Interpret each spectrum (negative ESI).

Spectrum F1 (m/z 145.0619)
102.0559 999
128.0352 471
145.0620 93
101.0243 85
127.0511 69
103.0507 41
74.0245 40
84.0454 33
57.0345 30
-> Fragment formulas: 128.0352 C5H6NO3-, 102.0559 C4H8NO2-. The ion is C5H9N2O3-. tR 61 s. Collision energy 30.

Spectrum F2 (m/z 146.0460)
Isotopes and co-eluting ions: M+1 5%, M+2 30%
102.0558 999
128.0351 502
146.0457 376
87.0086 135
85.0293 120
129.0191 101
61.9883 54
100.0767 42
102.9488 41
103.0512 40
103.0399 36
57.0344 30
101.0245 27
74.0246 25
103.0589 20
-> Fragment formulas: 128.0351 C5H6NO3-, 102.0558 C4H8NO2-. The ion is C5H8NO4-. tR 62 s. Collision energy 30.

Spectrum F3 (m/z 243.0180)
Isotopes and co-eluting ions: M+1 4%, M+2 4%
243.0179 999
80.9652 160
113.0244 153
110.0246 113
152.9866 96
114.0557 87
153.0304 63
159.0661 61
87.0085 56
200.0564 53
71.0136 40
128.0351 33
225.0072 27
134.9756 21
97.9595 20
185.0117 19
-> Assigned ions: 113.0244 C5H5O3-, 80.9652 HO3S-. The ion is C6H11O8S-. tR 63 s. Collision energy 30.
Structure candidates for C6H12O8S [M-H]-, most likely first: Sulfoquinovose, O=S(=O)(O)CC1OC(O)C(O)C(O)C1O 0.28; 6-deoxy-6-sulfo-fructofuranose, O=S(=O)(O)CC1OC(O)(CO)C(O)C1O 0.07; O=S(O)OCC1OC(O)C(O)C(O)C1O 0.05; something else 0.60

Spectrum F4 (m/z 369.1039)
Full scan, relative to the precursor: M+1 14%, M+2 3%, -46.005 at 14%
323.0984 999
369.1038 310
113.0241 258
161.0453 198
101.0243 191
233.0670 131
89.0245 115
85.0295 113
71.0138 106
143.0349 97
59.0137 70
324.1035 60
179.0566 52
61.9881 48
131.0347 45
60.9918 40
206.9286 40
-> Fragment formulas: 323.0984 C12H19O10-, 161.0453 C6H9O5-, 113.0241 C5H5O3-. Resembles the [M+HCOO]- spectrum of Trehalose (OCC1OC(OC2OC(CO)C(O)C(O)C2O)C(O)C(O)C1O, m/z 387.1144); the precursor differs by -H2O. That gives C13H21O12-. The link is tentative. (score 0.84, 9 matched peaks). tR 65 s. Collision energy 30.

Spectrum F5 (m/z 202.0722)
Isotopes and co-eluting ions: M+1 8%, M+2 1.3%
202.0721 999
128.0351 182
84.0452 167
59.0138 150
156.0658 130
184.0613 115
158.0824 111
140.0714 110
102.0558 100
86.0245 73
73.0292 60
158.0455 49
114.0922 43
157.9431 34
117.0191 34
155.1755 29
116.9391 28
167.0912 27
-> Main product ions: 128.0351 C5H6NO3-, 84.0452 C4H6NO-. The ion is C8H12NO5-. tR 67 s. Collision energy 30.

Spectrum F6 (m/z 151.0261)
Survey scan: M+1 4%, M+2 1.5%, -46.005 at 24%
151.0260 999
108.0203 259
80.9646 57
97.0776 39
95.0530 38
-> The ion is C5H3N4O2-. tR 67 s. Collision energy 30.

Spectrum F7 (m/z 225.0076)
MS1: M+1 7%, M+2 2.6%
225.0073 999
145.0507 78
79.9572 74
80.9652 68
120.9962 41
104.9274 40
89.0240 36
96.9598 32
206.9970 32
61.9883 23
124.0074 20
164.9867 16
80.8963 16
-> Peaks explained: 145.0507 C6H9O4-, 120.9962 C3H5O3S-, 89.0240 C3H5O3-, 80.9652 HO3S-. The ion is C6H9O7S-. tR 67 s. Collision energy 30.

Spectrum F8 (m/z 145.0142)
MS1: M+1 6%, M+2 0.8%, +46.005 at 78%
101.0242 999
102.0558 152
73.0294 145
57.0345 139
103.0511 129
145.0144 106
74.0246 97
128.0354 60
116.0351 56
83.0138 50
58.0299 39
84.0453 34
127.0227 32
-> The ion is C5H5O5-. This ion alone may not settle the call. tR 76 s. Collision energy 30.

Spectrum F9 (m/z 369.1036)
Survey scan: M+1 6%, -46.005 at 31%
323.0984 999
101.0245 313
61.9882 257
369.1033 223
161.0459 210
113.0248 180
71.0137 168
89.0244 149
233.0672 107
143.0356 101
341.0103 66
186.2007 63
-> Peaks explained: 323.0984 C12H19O10-, 101.0245 C4H5O3-. The ion is C13H21O12-. tR 80 s. Collision energy 30.

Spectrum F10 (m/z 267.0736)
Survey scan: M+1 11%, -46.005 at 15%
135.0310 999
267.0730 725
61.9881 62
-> The ion is C10H11N4O5-. tR 87 s. Collision energy 30.

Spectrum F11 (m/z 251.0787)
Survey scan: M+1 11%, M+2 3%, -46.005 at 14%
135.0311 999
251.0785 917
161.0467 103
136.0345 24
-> Peaks explained: 161.0467 C7H5N4O-, 135.0311 C5H3N4O-. The ion is C10H11N4O4-. tR 92 s. Collision energy 30.

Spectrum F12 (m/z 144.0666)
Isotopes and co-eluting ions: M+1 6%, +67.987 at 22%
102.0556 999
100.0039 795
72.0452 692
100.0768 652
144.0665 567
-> Fragments: 102.0556 C4H8NO2-, 100.0039 C3H2NO3-. The ion is C6H10NO3-. Possibly formed in the source. tR 97 s. Collision energy 30.

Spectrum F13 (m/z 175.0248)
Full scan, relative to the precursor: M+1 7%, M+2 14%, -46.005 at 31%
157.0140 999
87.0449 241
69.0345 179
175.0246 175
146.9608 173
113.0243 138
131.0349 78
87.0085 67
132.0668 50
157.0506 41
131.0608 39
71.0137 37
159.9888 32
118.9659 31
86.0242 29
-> Neutral losses: H2O (water) to 157.0140. C6H8O6, seen as [M-H]-. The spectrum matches Tricarballylic acid, C(C(=O)O)C(CC(=O)O)C(=O)O (MSI level 2). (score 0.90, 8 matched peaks). tR 97 s. Collision energy 30.

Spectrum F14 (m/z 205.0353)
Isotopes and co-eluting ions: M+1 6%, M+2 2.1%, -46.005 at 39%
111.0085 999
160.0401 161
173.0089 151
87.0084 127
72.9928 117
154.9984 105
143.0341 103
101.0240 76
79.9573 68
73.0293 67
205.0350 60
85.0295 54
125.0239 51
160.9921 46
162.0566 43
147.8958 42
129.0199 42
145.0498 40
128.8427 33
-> Fragment formulas: 173.0089 C6H5O6-, 111.0085 C5H3O3-. The ion is C7H9O7-. tR 98 s. Collision energy 30.

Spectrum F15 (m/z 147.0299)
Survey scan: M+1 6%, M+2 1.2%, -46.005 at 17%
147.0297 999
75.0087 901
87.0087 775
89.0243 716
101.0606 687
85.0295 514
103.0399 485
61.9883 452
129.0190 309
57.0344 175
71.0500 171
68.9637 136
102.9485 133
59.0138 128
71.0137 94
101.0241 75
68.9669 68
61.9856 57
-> Peaks explained: 89.0243 C3H5O3-, 87.0087 C3H3O3-, 75.0087 C2H3O3-. The ion is C5H7O5-. tR 99 s. Collision energy 30.

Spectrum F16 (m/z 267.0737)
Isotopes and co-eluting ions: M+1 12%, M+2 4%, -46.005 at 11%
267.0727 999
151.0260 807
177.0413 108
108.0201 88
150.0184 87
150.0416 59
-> Main product ions: 177.0413 C7H5N4O2-, 151.0260 C5H3N4O2-, 150.0416 C4H8NO5-, 108.0201 C4H2N3O-. The ion is C10H11N4O5-. Class: Purine nucleosides. tR 103 s. Collision energy 30.

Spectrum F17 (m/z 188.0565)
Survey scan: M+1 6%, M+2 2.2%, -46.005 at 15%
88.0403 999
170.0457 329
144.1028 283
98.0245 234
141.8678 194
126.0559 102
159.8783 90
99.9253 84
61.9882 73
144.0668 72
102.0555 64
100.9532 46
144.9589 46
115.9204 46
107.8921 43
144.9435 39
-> Main product ions: 170.0457 C7H8NO4-, 144.0668 C6H10NO3-, 126.0559 C6H8NO2-, 102.0555 C4H8NO2-, 98.0245 C4H4NO2-, 88.0403 C3H6NO2-. The ion is C7H10NO5-. tR 109 s. Collision energy 30.

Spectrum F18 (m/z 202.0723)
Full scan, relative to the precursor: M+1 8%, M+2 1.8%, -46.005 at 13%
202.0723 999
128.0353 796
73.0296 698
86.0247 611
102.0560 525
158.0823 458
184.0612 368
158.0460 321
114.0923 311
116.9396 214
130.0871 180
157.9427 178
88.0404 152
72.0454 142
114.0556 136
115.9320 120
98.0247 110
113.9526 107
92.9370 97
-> Assigned ions: 184.0612 C8H10NO4-, 158.0823 C7H12NO3-, 128.0353 C5H6NO3-, 102.0560 C4H8NO2-, 86.0247 C3H4NO2-, 73.0296 C3H5O2-. The ion is C8H12NO5-. tR 112 s. Collision energy 30.

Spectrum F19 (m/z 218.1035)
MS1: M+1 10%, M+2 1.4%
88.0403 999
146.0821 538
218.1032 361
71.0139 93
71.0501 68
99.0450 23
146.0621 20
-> Fragment formulas: 146.0821 C6H12NO3-, 88.0403 C3H6NO2-, 71.0501 C4H7O-, 71.0139 C3H3O2-. C9H17NO5, seen as [M-H]-. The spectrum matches pantothenic acid, OC(C(=O)NCCC(=O)O)C(C)(C)CO (MSI level 2). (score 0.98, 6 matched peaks). tR 115 s. Collision energy 30.

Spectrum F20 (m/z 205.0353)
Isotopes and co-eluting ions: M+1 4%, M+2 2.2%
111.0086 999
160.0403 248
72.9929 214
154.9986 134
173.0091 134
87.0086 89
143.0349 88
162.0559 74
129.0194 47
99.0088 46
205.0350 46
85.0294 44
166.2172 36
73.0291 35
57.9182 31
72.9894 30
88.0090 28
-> Fragment formulas: 173.0091 C6H5O6-, 143.0349 C6H7O4-, 129.0194 C5H5O4-, 111.0086 C5H3O3-, 87.0086 C3H3O3-, 72.9929 C2HO3-. C7H9O7-; most likely C7H10O7 as [M-H]-. No structure assigned. tR 118 s. Collision energy 30.

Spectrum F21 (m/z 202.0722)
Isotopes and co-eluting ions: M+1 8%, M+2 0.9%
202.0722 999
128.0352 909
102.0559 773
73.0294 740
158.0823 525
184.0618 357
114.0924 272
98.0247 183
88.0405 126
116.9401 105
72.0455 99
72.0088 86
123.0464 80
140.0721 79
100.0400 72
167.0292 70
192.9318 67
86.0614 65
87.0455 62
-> Fragment formulas: 184.0618 C8H10NO4-, 158.0823 C7H12NO3-, 128.0352 C5H6NO3-, 114.0924 C6H12NO-, 102.0559 C4H8NO2-, 73.0294 C3H5O2-. The ion is C8H12NO5-. Class: Carboxylic acids and derivatives. tR 127 s. Collision energy 30.

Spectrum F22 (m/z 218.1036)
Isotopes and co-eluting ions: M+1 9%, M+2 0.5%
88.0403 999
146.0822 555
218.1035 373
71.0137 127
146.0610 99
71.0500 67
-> Assigned ions: 146.0822 C6H12NO3-, 88.0403 C3H6NO2-. [M-H]- of C9H17NO5: pantothenic acid, CC(C)(CO)C(O)C(=O)NCCC(=O)O. tR 131 s. Collision energy 30.
Structure candidates for C9H17NO5 [M-H]-, most likely first: pantothenic acid, CC(C)(CO)C(O)C(=O)NCCC(=O)O 0.97; something else 0.03

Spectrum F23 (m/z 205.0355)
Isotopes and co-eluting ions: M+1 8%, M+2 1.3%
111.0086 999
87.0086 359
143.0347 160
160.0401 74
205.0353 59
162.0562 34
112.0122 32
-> Main product ions: 111.0086 C5H3O3-, 87.0086 C3H3O3-. C7H9O7-; most likely C7H10O7 as [M-H]-. No structure assigned. Class: Carboxylic acids and derivatives. tR 134 s. Collision energy 30.

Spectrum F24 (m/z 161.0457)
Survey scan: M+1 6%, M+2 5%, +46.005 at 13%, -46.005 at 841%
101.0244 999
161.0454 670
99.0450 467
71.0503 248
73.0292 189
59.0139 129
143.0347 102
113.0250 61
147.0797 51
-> Peaks explained: 101.0244 C4H5O3-, 99.0450 C5H7O2-, 71.0503 C4H7O-. The ion is C6H9O5-. tR 149 s. Collision energy 30.

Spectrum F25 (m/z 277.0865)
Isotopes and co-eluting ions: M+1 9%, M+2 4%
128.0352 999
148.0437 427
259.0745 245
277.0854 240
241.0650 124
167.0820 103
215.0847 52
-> Fragments: 241.0650 C10H13N2O3S-, 167.0820 C8H11N2O2-, 148.0437 C5H10NO2S-, 128.0352 C5H6NO3-. [M-H]-, C10H18N2O5S, CSCCC(NC(=O)CCC(N)C(=O)O)C(=O)O, gamma-Glutamylmethionine [level 2]. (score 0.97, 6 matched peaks). tR 155 s. Collision energy 30.

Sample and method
MS platform: Thermo Scientific Q Exactive Plus
